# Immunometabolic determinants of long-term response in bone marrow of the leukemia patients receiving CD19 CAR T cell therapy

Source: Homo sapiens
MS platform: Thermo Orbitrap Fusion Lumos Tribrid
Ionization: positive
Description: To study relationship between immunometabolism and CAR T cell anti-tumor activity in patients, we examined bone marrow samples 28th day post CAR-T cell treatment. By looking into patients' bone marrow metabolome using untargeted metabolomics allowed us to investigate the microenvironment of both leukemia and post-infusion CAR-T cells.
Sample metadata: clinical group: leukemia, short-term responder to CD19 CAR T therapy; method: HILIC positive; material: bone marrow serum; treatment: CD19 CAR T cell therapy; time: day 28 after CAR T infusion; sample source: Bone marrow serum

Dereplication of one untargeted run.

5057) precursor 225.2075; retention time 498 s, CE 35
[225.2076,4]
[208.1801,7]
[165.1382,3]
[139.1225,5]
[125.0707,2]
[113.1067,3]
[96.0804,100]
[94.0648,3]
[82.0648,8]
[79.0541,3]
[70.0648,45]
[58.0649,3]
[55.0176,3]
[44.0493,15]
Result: Fragment formulas: 208.1801 C12H22N3+, 139.1225 C8H15N2+, 96.0804 C6H10N+, 82.0648 C5H8N+, 70.0648 C4H8N+, 44.0493 C2H6N+. Likely formula C12H24N4 ([M+H]+, ion C12H25N4+).
Candidates for C12H24N4 [M+H]+, with the chance of each: CC1CC2NC(C)NC3NC(C)CC(N1)C23, p=16% | 5,12-dimethyl-1,4,8,11-tetrazacyclotetradeca-4,11-diene, CC1=NCCNCCC(C)=NCCNCC1, p=8% | CC1CC2NC(C)CC3NC(C)CC(N1)N32, p=7% | something else, p=69%

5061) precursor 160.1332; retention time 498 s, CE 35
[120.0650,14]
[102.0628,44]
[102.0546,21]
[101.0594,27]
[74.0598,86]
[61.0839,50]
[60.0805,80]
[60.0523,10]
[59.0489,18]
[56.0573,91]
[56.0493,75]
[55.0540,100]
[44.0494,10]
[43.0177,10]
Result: Ion formula C8H18NO2+; adduct and structure open.

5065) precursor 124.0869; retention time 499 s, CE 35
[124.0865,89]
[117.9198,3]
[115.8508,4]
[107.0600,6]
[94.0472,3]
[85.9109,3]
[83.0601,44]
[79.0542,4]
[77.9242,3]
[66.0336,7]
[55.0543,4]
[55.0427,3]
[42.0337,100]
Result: Assigned ions: 83.0601 C4H7N2+, 42.0337 C2H4N+. Ion formula C6H10N3+; adduct and structure open.
